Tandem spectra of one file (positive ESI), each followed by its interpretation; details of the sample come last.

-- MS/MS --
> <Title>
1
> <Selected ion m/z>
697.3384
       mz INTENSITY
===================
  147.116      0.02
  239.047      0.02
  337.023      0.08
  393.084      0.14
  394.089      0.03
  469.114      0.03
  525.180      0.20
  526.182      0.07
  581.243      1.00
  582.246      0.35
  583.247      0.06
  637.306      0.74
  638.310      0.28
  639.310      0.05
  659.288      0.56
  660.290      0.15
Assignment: Unassigned. Retention time: 8.1 min.

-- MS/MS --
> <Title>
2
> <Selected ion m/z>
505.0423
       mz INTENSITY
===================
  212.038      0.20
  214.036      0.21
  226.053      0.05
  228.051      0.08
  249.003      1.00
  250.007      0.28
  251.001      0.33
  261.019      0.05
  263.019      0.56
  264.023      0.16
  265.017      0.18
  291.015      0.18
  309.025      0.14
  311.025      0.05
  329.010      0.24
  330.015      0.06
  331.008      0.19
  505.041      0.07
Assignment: No confident match or formula. Retention time: 5.0 min.

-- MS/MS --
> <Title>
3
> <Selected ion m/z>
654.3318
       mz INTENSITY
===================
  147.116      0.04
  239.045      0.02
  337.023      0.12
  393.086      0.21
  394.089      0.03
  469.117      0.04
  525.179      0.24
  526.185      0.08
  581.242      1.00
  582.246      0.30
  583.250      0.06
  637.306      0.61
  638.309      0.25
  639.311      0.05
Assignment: Not annotated. Retention time: 8.1 min.

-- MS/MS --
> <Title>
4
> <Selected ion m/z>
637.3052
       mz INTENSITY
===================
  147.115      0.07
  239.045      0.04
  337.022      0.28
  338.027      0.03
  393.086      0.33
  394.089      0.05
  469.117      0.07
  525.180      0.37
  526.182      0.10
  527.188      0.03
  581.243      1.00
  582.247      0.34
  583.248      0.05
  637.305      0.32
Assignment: Unassigned. Retention time: 8.1 min.

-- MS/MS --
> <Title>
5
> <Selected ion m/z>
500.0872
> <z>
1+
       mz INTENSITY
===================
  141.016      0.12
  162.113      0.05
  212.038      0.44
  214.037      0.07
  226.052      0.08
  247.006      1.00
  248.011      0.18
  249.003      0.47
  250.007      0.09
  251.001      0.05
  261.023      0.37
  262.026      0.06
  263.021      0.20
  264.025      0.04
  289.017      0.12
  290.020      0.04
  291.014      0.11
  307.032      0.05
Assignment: The ion is C22H24Cl2NO8+. (p = 0.91). Retention time: 4.8 min.

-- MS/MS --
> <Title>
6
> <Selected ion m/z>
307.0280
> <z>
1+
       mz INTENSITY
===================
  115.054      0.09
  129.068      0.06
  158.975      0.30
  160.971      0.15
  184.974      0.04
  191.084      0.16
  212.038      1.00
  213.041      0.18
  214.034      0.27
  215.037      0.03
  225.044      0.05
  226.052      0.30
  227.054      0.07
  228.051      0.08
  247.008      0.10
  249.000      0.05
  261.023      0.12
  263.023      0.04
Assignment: Main product ions: 263.023 C6H10ClF2N2O5+, 261.023 C7H9ClF3N2O3+, 160.971 C2HClF3N2O+, 115.054 C6H8FO+. Level 4: C8H10ClF3N2O5 | [M+H]+. Retention time: 4.8 min.

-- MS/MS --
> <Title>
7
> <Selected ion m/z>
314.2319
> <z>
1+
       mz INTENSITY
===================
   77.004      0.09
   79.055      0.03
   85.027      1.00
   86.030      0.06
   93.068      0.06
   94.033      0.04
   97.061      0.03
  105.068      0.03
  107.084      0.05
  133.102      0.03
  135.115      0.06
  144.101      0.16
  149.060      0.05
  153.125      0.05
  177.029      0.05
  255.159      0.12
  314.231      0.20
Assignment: Peaks explained: 144.101 C7H14NO2+, 85.027 C4H5O2+. CAR 10:1, C17H31NO4, [M+H]+; acylcarnitine by its class-specific fragments. The chain is known only by its carbons and double bonds. Retention time: 4.6 min.

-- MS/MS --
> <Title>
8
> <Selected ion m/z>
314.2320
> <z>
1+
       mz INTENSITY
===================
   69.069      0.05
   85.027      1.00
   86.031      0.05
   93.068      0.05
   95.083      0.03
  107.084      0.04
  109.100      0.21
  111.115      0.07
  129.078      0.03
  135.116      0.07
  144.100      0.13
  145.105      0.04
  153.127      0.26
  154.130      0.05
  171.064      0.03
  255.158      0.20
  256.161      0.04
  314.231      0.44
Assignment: Assigned ions: 255.158 C14H23O4+, 153.127 C10H17O+, 109.100 C8H13+, 85.027 C4H5O2+. Lipid: CAR 10:1 (C17H31NO4, [M+H]+). The chain is known only by its carbons and double bonds. Retention time: 4.3 min.

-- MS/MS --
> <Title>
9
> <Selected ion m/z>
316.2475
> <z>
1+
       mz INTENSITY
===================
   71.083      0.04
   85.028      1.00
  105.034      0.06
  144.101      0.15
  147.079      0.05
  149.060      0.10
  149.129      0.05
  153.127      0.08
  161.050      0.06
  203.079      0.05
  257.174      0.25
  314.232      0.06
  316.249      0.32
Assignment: acylcarnitine; CAR 10:0; C17H33NO4; [M+H]+. Retention time: 4.6 min.

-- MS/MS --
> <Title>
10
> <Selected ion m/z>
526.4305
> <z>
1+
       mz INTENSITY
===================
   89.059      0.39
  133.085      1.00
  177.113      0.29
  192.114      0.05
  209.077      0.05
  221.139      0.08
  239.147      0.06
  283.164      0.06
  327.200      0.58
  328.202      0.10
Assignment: Peaks explained: 327.200 C14H31O8+, 239.147 C10H23O6+. The ion is C27H60NO8+. Likely class: Organooxygen compounds. (p = 0.99). Retention time: 7.5 min.

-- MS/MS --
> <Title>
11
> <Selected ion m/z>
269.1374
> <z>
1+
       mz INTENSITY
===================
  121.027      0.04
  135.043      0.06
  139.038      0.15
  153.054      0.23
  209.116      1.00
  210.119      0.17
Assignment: Fragments: 209.116 C12H17O3+, 153.054 C8H9O3+, 139.038 C7H7O3+, 135.043 C8H7O2+. C14H21O5+; most likely C14H20O5 as [M+H]+. No structure assigned. (p = 0.96). Retention time: 4.7 min.
Ranked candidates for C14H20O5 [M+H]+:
  CCCCCc1oc(CCC(=O)O)c(C(=O)O)c1C, p=62%
  not listed, p=38%

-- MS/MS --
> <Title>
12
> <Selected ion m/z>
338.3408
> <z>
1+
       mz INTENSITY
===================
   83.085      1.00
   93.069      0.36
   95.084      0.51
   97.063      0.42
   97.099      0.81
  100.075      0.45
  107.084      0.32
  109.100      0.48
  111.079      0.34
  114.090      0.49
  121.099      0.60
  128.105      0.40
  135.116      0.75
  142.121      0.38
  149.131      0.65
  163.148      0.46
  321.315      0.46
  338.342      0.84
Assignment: Assigned ions: 97.099 C7H13+, 83.085 C6H11+. FA 22:1 amide, C22H43NO, [M+H]+ (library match). Retention time: 9.1 min.

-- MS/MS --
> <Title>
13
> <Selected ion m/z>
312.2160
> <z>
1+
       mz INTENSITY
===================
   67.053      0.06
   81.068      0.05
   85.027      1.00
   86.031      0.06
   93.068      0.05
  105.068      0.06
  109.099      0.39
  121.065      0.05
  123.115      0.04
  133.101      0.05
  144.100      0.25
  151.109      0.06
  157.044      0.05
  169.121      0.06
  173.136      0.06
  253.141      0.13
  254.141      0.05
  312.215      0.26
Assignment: Assigned ions: 253.141 C14H21O4+, 144.100 C7H14NO2+, 109.099 C8H13+, 105.068 C8H9+, 85.027 C4H5O2+, 67.053 C5H7+. CAR 10:2, C17H29NO4, [M+H]+; acylcarnitine by its class-specific fragments. Retention time: 4.2 min.

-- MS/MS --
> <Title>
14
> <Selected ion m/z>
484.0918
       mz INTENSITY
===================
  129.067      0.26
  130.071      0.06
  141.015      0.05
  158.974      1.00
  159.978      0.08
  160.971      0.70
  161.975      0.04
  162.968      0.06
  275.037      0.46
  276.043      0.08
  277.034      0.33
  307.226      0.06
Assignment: Unknown. Retention time: 5.2 min.

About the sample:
Organism or sample type: Homo sapiens
Mass spectrometer: maXis
Sample metadata: material: urine; treatment: storage in fridge for 24 hours
Data set: Urine Storage Study 5.16.22
Keywords: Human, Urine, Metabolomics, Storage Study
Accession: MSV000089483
